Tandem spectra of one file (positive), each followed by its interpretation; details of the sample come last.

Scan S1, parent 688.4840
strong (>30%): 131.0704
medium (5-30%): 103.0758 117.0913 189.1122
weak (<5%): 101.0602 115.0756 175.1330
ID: Fragment formulas: 131.0704 C6H11O3+, 103.0758 C5H11O2+. Likely formula C33H66O13 ([M+NH4]+, ion C33H70NO13+). (p = 0.98). tR 573 s.
Chance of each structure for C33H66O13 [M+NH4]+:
  12% CC(O)COC(C)COC(C)COC(C)COC(C)COC(C)COC(C)COC(C)COC(C)COC(C)COC(C)C(=O)O (in silico)
  6% CC(O)COC(C)COC(C)COC(C)COC(C)COC(C)COC(C)COC(C)COC(C)COC(C)COCCC(=O)O
  82% other

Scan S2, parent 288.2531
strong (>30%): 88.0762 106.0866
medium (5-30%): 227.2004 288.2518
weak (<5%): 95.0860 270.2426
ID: Peaks explained: 227.2004 C14H27O2+, 106.0866 C4H12NO2+, 88.0762 C4H10NO+. [M+H]+ of C16H33NO3: Lauryl diethanolamide, CCCCCCCCCCCC(=O)N(CCO)CCO, or an isomer much like it. Likely class: Fatty Acyls. (p = 0.99). tR 582 s.
Chance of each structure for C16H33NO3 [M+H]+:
  16% Lauryl diethanolamide, CCCCCCCCCCCC(=O)N(CCO)CCO
  84% other

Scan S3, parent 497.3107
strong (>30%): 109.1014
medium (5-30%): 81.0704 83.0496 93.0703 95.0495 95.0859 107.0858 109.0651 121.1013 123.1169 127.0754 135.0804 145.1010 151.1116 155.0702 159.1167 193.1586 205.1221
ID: Composition C27H45O8+; not identified further. (p = 0.98). tR 578 s.

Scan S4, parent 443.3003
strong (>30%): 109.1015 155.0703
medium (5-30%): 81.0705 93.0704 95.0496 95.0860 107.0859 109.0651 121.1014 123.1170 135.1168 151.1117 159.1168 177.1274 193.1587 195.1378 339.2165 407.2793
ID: Fragments: 155.0703 C8H11O3+, 109.1015 C8H13+. Best ion formula, uncertain: C24H43O7+. (p = 0.79). tR 577 s.

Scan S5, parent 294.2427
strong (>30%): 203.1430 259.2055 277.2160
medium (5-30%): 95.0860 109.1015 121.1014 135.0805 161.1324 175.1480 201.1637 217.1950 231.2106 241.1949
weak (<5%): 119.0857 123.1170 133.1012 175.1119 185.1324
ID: Main product ions: 277.2160 C18H29O2+, 259.2055 C18H27O+, 241.1949 C18H25+, 231.2106 C17H27+, 175.1480 C13H19+, 135.0805 C9H11O+. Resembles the [M+NH4]+ spectrum of 5-(1,2,4a,5-tetramethyl-7-oxo-3,4,8,8a-tetrahydro-2H-naphthalen-1-yl)-3-methylpentanoic acid (CC1=CC(=O)CC2C1(C)CCC(C)C2(C)CCC(C)CC(=O)O, m/z 338.2690); the precursor differs by -C2H4O. So [M+NH4]+ of C18H28O2. The formula is firmer than the structure. tR 581 s.

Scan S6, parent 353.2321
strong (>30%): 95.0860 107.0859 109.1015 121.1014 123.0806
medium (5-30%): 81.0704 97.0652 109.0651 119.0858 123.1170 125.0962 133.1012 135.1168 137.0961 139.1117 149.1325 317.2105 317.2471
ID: Main product ions: 109.1015 C8H13+, 107.0859 C8H11+, 95.0860 C7H11+. Likely formula C20H32O5 ([M+H]+, ion C20H33O5+). (p = 0.75). tR 574 s.

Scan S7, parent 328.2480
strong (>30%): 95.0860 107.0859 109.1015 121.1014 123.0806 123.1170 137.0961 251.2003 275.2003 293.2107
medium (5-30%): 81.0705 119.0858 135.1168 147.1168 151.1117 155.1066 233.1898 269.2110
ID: Fragments: 123.1170 C9H15+, 109.1015 C8H13+. Likely formula C18H30O4 ([M+NH4]+, ion C18H34NO4+). (p = 0.95). tR 571 s.

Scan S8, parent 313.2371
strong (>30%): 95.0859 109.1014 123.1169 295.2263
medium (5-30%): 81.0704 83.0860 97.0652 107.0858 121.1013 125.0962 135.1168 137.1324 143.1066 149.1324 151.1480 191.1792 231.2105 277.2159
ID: Main product ions: 123.1169 C9H15+, 109.1014 C8H13+, 95.0859 C7H11+, 83.0860 C6H11+. Composition C18H33O4+; not identified further. (p = 1.00). tR 579 s.

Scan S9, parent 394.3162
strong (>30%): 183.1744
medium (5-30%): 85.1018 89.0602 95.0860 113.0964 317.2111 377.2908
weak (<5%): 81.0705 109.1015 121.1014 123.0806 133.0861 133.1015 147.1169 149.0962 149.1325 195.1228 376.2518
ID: Fragment formulas: 183.1744 C12H23O+, 113.0964 C7H13O+. Likely formula C20H40O6 ([M+NH4]+, ion C20H44NO6+). (p = 1.00). tR 572 s.

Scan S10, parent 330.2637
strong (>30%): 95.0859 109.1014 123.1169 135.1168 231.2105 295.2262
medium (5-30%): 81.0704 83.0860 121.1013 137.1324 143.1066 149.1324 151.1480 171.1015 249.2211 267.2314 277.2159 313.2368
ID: Peaks explained: 231.2105 C17H27+, 109.1014 C8H13+. Likely formula C18H32O4 ([M+NH4]+, ion C18H36NO4+). (p = 0.98). tR 580 s.

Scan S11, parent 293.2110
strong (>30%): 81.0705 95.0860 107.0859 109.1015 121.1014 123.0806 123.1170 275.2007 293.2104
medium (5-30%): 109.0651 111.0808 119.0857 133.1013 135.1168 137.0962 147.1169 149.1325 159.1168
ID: Assigned ions: 275.2007 C18H27O2+, 123.1170 C9H15+, 109.1015 C8H13+, 107.0859 C8H11+, 95.0860 C7H11+, 81.0705 C6H9+. Composition C18H29O3+; not identified further. (p = 1.00). tR 566 s.

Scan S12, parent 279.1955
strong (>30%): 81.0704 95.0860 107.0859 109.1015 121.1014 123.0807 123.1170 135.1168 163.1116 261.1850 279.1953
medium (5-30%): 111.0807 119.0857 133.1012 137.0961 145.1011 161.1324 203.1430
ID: Main product ions: 123.1170 C9H15+, 109.1015 C8H13+, 95.0860 C7H11+. Composition C17H27O3+; not identified further. (p = 1.00). tR 573 s.

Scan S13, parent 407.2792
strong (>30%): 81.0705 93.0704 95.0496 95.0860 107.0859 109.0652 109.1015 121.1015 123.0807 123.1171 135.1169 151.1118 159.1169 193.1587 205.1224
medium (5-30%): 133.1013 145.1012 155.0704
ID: Main product ions: 151.1118 C10H15O+, 123.1171 C9H15+, 109.1015 C8H13+, 95.0496 C6H7O+. Composition C24H39O5+; not identified further. (p = 1.00). tR 577 s.

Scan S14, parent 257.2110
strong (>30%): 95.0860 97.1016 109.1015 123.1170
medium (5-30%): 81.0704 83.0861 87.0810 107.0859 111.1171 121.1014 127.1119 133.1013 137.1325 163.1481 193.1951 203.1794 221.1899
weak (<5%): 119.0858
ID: Fragments: 123.1170 C9H15+, 109.1015 C8H13+. Level 3: related to the [M+H-H2O]+ ion of Brassylic acid, O=C(O)CCCCCCCCCCCC(=O)O, with +C2H6 (+30.0470 Da). Ion formula C15H29O3+. Treat the relationship as a lead only. tR 582 s.

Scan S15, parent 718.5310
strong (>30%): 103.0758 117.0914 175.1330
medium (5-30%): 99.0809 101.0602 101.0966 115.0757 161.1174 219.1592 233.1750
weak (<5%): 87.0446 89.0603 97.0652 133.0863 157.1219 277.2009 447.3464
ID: Fragments: 175.1330 C9H19O3+, 117.0914 C6H13O2+, 103.0758 C5H11O2+. Likely formula C35H72O13 ([M+NH4]+, ion C35H76NO13+). (p = 0.90). tR 566 s.
Chance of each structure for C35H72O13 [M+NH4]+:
  13% CC(O)COC(C)COC(C)COC(C)COC(C)COC(C)COC(C)COC(C)COC(C)COC(C)COC(C)COCCO (in silico)
  5% CC(CO)OCC(C)OCC(C)OCC(C)OCC(C)OCC(C)OCC(C)OCC(C)OCC(C)OCC(C)OCC(C)OCCO (in silico)
  82% other

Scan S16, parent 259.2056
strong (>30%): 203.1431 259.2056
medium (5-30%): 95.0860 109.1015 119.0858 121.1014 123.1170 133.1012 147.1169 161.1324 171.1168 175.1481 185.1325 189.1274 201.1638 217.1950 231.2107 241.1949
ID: Main product ions: 241.1949 C18H25+, 231.2107 C17H27+, 203.1431 C14H19O+. Composition C18H27O+; not identified further. (p = 1.00). tR 580 s.

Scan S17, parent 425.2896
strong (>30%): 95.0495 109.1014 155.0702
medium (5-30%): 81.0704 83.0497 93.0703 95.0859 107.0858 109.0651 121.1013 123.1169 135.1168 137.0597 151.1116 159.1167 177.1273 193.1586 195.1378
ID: Composition C24H41O6+; not identified further. (p = 1.00). tR 577 s.

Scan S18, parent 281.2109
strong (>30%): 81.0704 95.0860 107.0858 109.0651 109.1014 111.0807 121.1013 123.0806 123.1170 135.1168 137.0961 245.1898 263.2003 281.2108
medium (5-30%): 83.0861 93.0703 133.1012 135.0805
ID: Fragments: 263.2003 C17H27O2+, 135.1168 C10H15+, 109.1014 C8H13+. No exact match. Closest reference: FA 18:2;O3 ([M+H-2H2O]+ 293.2111), shifted by -12.0000 (-C). Ion formula C17H29O3+. Treat the relationship as a lead only. tR 580 s.

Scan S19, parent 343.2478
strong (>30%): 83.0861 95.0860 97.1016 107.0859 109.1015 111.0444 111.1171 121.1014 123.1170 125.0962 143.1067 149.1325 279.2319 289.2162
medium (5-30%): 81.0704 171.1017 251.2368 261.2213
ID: Fragment formulas: 279.2319 C18H31O2+, 125.0962 C8H13O+, 123.1170 C9H15+, 109.1015 C8H13+, 97.1016 C7H13+, 95.0860 C7H11+. Likely formula C19H34O5 ([M+H]+, ion C19H35O5+). (p = 0.87). tR 579 s.
Chance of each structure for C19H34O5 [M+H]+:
  14% 2,2,14,14-tetramethyl-8-oxopentadecanedioic acid, CC(C)(CCCCCC(=O)CCCCCC(C)(C)C(=O)O)C(=O)O
  86% other

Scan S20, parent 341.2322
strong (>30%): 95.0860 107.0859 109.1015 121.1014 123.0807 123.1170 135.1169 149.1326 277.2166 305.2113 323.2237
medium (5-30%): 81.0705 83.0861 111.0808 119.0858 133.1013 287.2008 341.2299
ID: Fragments: 305.2113 C19H29O3+, 109.1015 C8H13+, 95.0860 C7H11+. Composition C19H33O5+; not identified further. (p = 0.99). tR 569 s.

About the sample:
Species named by the depositors: Bacillariophyta
Acquired on: Q Exactive
Preparation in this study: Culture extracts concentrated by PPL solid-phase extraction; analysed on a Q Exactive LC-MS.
Extract: PPL solid-phase extraction
Data set: Non-targeted metabolomics of diatom culture extracts
MassIVE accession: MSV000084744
